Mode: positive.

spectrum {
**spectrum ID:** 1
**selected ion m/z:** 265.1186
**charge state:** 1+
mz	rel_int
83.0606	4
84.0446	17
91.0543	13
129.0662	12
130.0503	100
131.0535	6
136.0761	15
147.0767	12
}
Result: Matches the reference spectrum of Phenylacetylglutamine. Formula C13H16N2O4, ion [M+H]+, structure NC(=O)CCC(NC(=O)Cc1ccccc1)C(=O)O. RT 123 s.
Fragment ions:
  83.0606: C4H7N2+
  84.0446: C4H6NO+
  91.0543: C7H7+ benzyl/tropylium
  129.0662: C5H9N2O2+
  130.0503: C5H8NO3+ (piece *C(CCC(N)=O)C(=O)O)
  136.0761: C8H10NO+ (piece *NC(=O)Cc1ccccc1)
  147.0767: C5H11N2O3+ (piece *NC(CCC(N)=O)C(=O)O)

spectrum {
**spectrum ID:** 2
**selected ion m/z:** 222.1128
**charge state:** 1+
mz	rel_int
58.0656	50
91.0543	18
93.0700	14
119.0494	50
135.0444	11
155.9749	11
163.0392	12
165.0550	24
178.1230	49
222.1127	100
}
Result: The ion is C12H16NO3+. Confidence 1.00. RT 56 s.
Fragment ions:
  58.0656: C3H8N+
  91.0543: C7H7+
  93.0700: C7H9+
  119.0494: C8H7O+
  135.0444: C8H7O2+
  163.0392: C9H7O3+
  165.0550: C9H9O3+
  178.1230: C11H16NO+
  222.1127: C12H16NO3+ (precursor)

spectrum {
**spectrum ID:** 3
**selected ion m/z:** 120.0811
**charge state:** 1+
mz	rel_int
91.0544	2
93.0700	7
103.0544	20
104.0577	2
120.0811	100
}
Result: The ion is C8H10N+. Confidence 1.00. RT 32 s.
Fragment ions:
  91.0544: C7H7+
  93.0700: C7H9+
  103.0544: C8H7+
  120.0811: C8H10N+ (precursor)

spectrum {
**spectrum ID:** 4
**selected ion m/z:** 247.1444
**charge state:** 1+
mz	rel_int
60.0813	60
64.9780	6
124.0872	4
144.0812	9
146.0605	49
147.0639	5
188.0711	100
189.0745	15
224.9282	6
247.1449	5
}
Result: Level 2: Hypaphorine | C14H18N2O2 | [M+H]+ | C[N+](C)(C)C(Cc1c[nH]c2ccccc12)C(=O)[O-]. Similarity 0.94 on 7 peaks. RT 99 s.
Fragment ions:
  60.0813: C3H10N+ protonated trimethylamine
  144.0812: C10H10N+
  146.0605: C9H8NO+
  188.0711: C11H10NO2+
  247.1449: C14H19N2O2+ (precursor)

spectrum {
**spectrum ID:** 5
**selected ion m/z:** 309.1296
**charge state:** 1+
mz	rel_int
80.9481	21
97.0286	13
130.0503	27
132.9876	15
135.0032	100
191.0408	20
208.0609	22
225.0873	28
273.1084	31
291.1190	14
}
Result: Likely formula C11H20N2O8 ([M+H]+, ion C11H21N2O8+). Confidence 0.96. RT 18 s.
Fragment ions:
  97.0286: C5H5O2+
  130.0503: C5H8NO3+
  132.9876: C2HN2O5+
  135.0032: C2H3N2O5+
  208.0609: C10H10NO4+
  225.0873: C10H13N2O4+
  273.1084: C11H17N2O6+
  291.1190: C11H19N2O7+
Possible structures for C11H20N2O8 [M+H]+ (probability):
  NC(=O)CCC(NCC(=O)C(O)C(O)C(O)CO)C(=O)O, p=0.23
  none of these, p=0.77

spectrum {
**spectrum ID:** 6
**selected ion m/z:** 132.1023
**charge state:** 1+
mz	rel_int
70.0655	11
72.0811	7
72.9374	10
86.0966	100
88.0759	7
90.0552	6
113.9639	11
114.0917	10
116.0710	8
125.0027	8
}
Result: Likely formula C6H13NO2 ([M+H]+, ion C6H14NO2+). Likely class: Carboxylic acids and derivatives. Confidence 0.97. RT 52 s.
Fragment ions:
  70.0655: C4H8N+
  72.0811: C4H10N+
  86.0966: C5H12N+
  88.0759: C4H10NO+
  90.0552: C3H8NO2+
  114.0917: C6H12NO+
  116.0710: C5H10NO2+
Possible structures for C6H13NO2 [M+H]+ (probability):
  Leucine, CC(C)CC(N)C(=O)O, p=0.28
  Isoleucine, CCC(C)C(N)C(=O)O, p=0.12
  Norleucine, CCCCC(N)C(=O)O, p=0.05
  none of these, p=0.55

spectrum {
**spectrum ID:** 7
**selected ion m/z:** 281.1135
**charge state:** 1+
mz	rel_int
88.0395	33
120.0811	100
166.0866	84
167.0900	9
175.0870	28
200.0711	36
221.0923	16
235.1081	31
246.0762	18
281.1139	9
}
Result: Level 2: Asp-Phe | C13H16N2O5 | [M+H]+ | C(=O)(O)CC(N)C(O)=NC(Cc1ccccc1)C(=O)O. RT 70 s.
Fragment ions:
  88.0395: C3H6NO2+
  120.0811: C8H10N+ phenylalanine immonium
  166.0866: C9H12NO2+
  175.0870: C10H11N2O+
  200.0711: C12H10NO2+
  221.0923: C11H13N2O3+ (piece *C(N)C(O)=NC(Cc1ccccc1)C(=O)O)
  235.1081: C12H15N2O3+
  246.0762: C13H12NO4+
  281.1139: C13H17N2O5+ (precursor)

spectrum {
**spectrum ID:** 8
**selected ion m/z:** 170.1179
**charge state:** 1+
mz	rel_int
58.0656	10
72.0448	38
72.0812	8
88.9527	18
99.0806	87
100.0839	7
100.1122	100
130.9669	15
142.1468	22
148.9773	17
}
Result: Likely formula C9H15NO2 ([M+H]+, ion C9H16NO2+). Confidence 0.92. RT 126 s.
Fragment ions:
  58.0656: C3H8N+
  72.0448: C3H6NO+
  72.0812: C4H10N+
  99.0806: C6H11O+
  100.1122: C6H14N+
Possible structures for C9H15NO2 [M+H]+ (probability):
  Diacetone acrylamide, C=CC(=O)NC(C)(C)CC(C)=O, p=0.24
  N-prop-2-enoylhexanamide, C=CC(=O)NC(=O)CCCCC, p=0.05
  none of these, p=0.71

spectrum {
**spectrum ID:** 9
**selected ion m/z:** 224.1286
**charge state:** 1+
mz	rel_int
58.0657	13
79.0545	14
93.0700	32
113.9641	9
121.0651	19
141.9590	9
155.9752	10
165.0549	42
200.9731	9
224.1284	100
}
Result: The ion is C12H18NO3+. Confidence 1.00. RT 99 s.
Fragment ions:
  58.0657: C3H8N+
  79.0545: C6H7+
  93.0700: C7H9+
  121.0651: C8H9O+
  165.0549: C9H9O3+
  224.1284: C12H18NO3+ (precursor)

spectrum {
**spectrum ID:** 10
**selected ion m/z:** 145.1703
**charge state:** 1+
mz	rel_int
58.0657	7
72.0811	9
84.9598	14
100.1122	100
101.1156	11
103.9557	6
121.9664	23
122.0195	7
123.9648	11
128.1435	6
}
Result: Likely formula C8H20N2 ([M+H]+, ion C8H21N2+). Confidence 0.91. RT 5 s.
Fragment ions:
  58.0657: C3H8N+
  72.0811: C4H10N+
  100.1122: C6H14N+
  128.1435: C8H18N+
Possible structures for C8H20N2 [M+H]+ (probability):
  N,N'-diethylbutane-1,4-diamine, CCNCCCCNCC, p=0.32
  none of these, p=0.68

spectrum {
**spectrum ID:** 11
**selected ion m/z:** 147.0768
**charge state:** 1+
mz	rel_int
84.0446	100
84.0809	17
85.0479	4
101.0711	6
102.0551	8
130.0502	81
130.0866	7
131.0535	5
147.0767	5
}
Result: Neutral formula C5H10N2O3 ([M+H]+); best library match Glutamine, SMILES N=C(O)CCC(N)C(=O)O. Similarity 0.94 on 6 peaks. RT 17 s.
Fragment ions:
  84.0446: C4H6NO+
  101.0711: C4H9N2O+
  102.0551: C4H8NO2+
  130.0502: C5H8NO3+
  147.0767: C5H11N2O3+ (precursor)

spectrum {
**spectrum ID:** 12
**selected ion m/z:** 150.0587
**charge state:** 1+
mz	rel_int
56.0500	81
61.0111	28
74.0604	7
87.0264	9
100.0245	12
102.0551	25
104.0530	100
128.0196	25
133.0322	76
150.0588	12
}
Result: Methionine, C5H11NO2S, [M+H]+, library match (level 2). SMILES CSCCC(N)C(=O)O. RT 21 s.
Fragment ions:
  56.0500: C3H6N+
  61.0111: C2H5S+
  74.0604: C3H8NO+
  87.0264: C4H7S+
  102.0551: C4H8NO2+
  104.0530: C4H10NS+
  133.0322: C5H9O2S+
  150.0588: C5H12NO2S+ (precursor)

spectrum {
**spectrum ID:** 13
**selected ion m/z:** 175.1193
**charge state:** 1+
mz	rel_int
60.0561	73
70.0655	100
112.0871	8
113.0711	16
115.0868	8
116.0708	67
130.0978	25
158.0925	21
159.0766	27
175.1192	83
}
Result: Neutral formula C6H14N4O2 ([M+H]+); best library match Arginine, SMILES C(CCC(N)C(=O)O)NC(=N)N. RT 15 s.
Fragment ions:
  70.0655: C4H8N+
  112.0871: C5H10N3+
  113.0711: C5H9N2O+
  115.0868: C5H11N2O+
  116.0708: C5H10NO2+ (piece *CCCC(N)C(=O)O)
  130.0978: C5H12N3O+
  158.0925: C6H12N3O2+
  175.1192: C6H15N4O2+ (precursor)

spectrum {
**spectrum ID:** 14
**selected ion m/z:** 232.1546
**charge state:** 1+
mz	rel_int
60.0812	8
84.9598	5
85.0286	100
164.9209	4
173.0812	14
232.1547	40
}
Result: Lipid: CAR 4:0 (C11H21NO4, [M+H]+). RT 39 s.
Fragment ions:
  60.0812: C3H10N+
  85.0286: C4H5O2+
  173.0812: C8H13O4+
  232.1547: C11H22NO4+ (precursor)

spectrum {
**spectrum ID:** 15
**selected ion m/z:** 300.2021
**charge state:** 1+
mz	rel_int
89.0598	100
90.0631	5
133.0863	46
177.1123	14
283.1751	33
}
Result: Hexaethylene glycol, OCCOCCOCCOCCOCCOCCO; C12H26O7, [M+NH4]+. No standard was run. Confidence 0.93. RT 115 s.
Fragment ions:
  89.0598: C4H9O2+ (piece *CCOCCO)
  133.0863: C6H13O3+ (piece *CCOCCOCCO)
  283.1751: C12H27O7+
Possible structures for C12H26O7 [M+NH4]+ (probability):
  Hexaethylene glycol, OCCOCCOCCOCCOCCOCCO, p=0.93
  none of these, p=0.07

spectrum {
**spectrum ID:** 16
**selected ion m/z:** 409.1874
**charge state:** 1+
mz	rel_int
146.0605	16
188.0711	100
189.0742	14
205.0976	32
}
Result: The ion is C22H25N4O4+. Confidence 0.99. RT 67 s.
Fragment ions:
  146.0605: C9H8NO+
  188.0711: C11H10NO2+
  205.0976: C11H13N2O2+
Possible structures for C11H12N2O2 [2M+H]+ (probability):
  Tryptophan, NC(Cc1c[nH]c2ccccc12)C(=O)O, p=0.30
  none of these, p=0.70

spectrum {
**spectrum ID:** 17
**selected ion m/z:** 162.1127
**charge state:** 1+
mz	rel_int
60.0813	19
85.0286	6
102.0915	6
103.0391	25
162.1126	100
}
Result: The ion is C7H16NO3+. Confidence 1.00. RT 16 s.
Fragment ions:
  60.0813: C3H10N+
  85.0286: C4H5O2+
  102.0915: C5H12NO+
  103.0391: C4H7O3+
  162.1126: C7H16NO3+ (precursor)

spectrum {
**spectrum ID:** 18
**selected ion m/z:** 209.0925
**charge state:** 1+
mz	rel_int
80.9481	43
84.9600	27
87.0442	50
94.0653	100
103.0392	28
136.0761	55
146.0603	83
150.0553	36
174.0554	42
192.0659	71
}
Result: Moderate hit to Kynurenine, Nc1ccccc1C(=O)CC(N)C(=O)O; C10H12N2O3 as [M+H]+. The formula is firmer than the structure. RT 34 s.
Fragment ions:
  94.0653: C6H8N+
  136.0761: C8H10NO+
  146.0603: C9H8NO+
  150.0553: C8H8NO2+
  174.0554: C10H8NO2+
  192.0659: C10H10NO3+

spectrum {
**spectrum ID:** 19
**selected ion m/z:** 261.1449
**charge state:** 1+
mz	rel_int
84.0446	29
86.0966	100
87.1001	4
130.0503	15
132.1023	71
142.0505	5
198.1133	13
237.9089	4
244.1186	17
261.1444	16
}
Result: [M+H]+ of gamma-Glutamylleucine (C11H20N2O5); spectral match. CC(C)CC(NC(=O)CCC(N)C(=O)O)C(=O)O Regioisomers cannot be ruled out by MS2. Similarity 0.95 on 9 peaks. RT 72 s.
Fragment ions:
  84.0446: C4H6NO+
  86.0966: C5H12N+
  130.0503: C5H8NO3+
  132.1023: C6H14NO2+
  142.0505: C6H8NO3+
  198.1133: C10H16NO3+
  244.1186: C11H18NO5+
  261.1444: C11H21N2O5+ (precursor)

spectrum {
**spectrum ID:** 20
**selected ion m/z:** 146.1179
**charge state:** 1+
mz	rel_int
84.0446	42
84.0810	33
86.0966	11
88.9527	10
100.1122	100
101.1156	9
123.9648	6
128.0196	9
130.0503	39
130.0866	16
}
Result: The ion is C7H16NO2+. Likely class: Carboxylic acids and derivatives. Confidence 1.00. RT 46 s.
Fragment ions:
  84.0446: C4H6NO+
  84.0810: C5H10N+
  86.0966: C5H12N+
  100.1122: C6H14N+
  130.0866: C6H12NO2+

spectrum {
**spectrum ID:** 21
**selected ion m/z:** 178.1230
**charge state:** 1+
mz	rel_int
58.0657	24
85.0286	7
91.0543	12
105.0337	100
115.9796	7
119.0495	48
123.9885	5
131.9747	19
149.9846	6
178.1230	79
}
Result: The ion is C11H16NO+. Confidence 1.00. RT 109 s.
Fragment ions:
  58.0657: C3H8N+
  91.0543: C7H7+
  105.0337: C7H5O+
  119.0495: C8H7O+
  178.1230: C11H16NO+ (precursor)
Possible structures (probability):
  trimethyl(phenacyl)azanium, C[N+](C)(C)CC(=O)c1ccccc1 as [M]+, p=0.30
  Rebemide, CCN(CC)C(=O)c1ccccc1 as [M+H]+, p=0.12
  none of these, p=0.58

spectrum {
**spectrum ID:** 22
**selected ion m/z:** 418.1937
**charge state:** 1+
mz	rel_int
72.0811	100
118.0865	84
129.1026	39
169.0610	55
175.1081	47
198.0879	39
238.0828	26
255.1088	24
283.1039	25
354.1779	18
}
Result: Likely formula C16H27N5O8 ([M+H]+, ion C16H28N5O8+). Confidence 1.00. RT 26 s.
Fragment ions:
  72.0811: C4H10N+
  118.0865: C5H12NO2+
  129.1026: C6H13N2O+
  169.0610: C7H9N2O3+
  175.1081: C7H15N2O3+
  198.0879: C8H12N3O3+
  238.0828: C10H12N3O4+
  283.1039: C11H15N4O5+
  354.1779: C15H24N5O5+
Possible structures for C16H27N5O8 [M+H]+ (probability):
  CC(C)C(NC(=O)CNC(=O)CNC(=O)CNC(=O)C(N)CCC(=O)O)C(=O)O (in silico), p=0.21
  none of these, p=0.79

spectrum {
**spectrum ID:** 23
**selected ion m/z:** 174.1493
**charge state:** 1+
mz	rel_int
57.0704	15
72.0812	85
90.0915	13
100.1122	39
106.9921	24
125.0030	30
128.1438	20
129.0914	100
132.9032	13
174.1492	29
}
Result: Likely formula C9H19NO2 ([M+H]+, ion C9H20NO2+). Confidence 0.98. RT 73 s.
Fragment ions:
  57.0704: C4H9+
  72.0812: C4H10N+
  90.0915: C4H12NO+
  100.1122: C6H14N+
  128.1438: C8H18N+
  129.0914: C7H13O2+
  174.1492: C9H20NO2+ (precursor)
Possible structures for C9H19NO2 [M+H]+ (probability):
  2-(dimethylamino)ethyl 3-methylbutanoate, CC(C)CC(=O)OCCN(C)C, p=0.09
  2-(dimethylamino)ethyl 2-methylbutanoate, CCC(C)C(=O)OCCN(C)C, p=0.05
  2-(ethylamino)ethyl 3-methylbutanoate, CCNCCOC(=O)CC(C)C, p=0.04
  1-(dimethylamino)ethyl pentanoate, CCCCC(=O)OC(C)N(C)C, p=0.04
  none of these, p=0.78

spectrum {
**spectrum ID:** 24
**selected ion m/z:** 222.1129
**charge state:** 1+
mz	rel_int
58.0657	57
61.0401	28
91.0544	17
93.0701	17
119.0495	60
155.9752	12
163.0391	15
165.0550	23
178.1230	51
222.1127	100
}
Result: The ion is C12H16NO3+. Confidence 1.00. RT 34 s.
Fragment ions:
  58.0657: C3H8N+
  91.0544: C7H7+
  93.0701: C7H9+
  119.0495: C8H7O+
  163.0391: C9H7O3+
  165.0550: C9H9O3+
  178.1230: C11H16NO+
  222.1127: C12H16NO3+ (precursor)

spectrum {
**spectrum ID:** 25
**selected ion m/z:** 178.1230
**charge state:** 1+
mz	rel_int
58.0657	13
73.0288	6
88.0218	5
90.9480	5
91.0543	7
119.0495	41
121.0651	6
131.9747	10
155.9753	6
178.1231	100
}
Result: The ion is C11H16NO+. Confidence 1.00. RT 130 s.
Fragment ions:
  58.0657: C3H8N+
  91.0543: C7H7+
  119.0495: C8H7O+
  121.0651: C8H9O+
  178.1231: C11H16NO+ (precursor)
Possible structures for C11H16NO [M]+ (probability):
  trimethyl(phenacyl)azanium, C[N+](C)(C)CC(=O)c1ccccc1, p=0.30
  none of these, p=0.70

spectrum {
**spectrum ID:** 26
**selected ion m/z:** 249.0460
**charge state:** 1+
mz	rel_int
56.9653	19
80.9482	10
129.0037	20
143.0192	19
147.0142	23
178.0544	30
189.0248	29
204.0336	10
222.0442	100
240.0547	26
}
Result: No confident match or formula. RT 30 s.

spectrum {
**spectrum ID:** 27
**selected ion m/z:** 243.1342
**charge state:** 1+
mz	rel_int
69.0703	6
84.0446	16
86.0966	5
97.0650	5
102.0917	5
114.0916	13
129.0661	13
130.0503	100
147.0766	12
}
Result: Likely formula C11H18N2O4 ([M+H]+, ion C11H19N2O4+). Confidence 0.73. RT 129 s.
Fragment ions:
  69.0703: C5H9+
  84.0446: C4H6NO+
  86.0966: C5H12N+
  97.0650: C6H9O+
  102.0917: C5H12NO+
  114.0916: C6H12NO+
  129.0661: C5H9N2O2+
  130.0503: C5H8NO3+
  147.0766: C5H11N2O3+

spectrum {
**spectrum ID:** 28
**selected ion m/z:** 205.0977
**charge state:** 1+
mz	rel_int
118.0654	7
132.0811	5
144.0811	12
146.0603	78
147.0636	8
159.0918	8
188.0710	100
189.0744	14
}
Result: [M+H]+, C11H12N2O2, NC(Cc1c[nH]c2ccccc12)C(=O)O, Tryptophan [level 2] Could also be O=C(O)CNCc1c[nH]c2ccccc12. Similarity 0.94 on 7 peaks. RT 63 s.
Fragment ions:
  118.0654: C8H8N+
  132.0811: C9H10N+
  144.0811: C10H10N+
  146.0603: C9H8NO+
  159.0918: C10H11N2+
  188.0710: C11H10NO2+

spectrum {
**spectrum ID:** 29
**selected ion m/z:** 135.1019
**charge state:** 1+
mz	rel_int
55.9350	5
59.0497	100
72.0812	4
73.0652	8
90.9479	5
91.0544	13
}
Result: Likely formula C6H14O3 ([M+H]+, ion C6H15O3+). Confidence 0.99. RT 41 s.
Fragment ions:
  59.0497: C3H7O+
  73.0652: C4H9O+
Possible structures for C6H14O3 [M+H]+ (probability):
  Diglyme, COCCOCCOC, p=0.44
  poly(propylene glycol) macromolecule, CC(O)COC(C)CO, p=0.04
  none of these, p=0.52

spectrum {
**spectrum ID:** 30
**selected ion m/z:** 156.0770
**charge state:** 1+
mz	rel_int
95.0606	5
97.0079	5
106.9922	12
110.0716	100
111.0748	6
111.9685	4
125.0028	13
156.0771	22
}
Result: histidine, NC(Cc1c[nH]cn1)C(=O)O; C6H9N3O2, [M+H]+. No standard was run. Confidence 0.94. RT 30 s.
Fragment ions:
  95.0606: C5H7N2+
  110.0716: C5H8N3+ histidine immonium
  156.0771: C6H10N3O2+ (precursor)
Possible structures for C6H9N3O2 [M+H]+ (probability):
  histidine, NC(Cc1c[nH]cn1)C(=O)O, p=0.94
  none of these, p=0.06

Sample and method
Organism or sample type: Homo sapiens
Acquired on: Q Exactive
Study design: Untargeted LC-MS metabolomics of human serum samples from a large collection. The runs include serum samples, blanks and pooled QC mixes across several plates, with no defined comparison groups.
Sample: material: serum
Study: U19 T1000 Serum Untargeted Metabolomics
MassIVE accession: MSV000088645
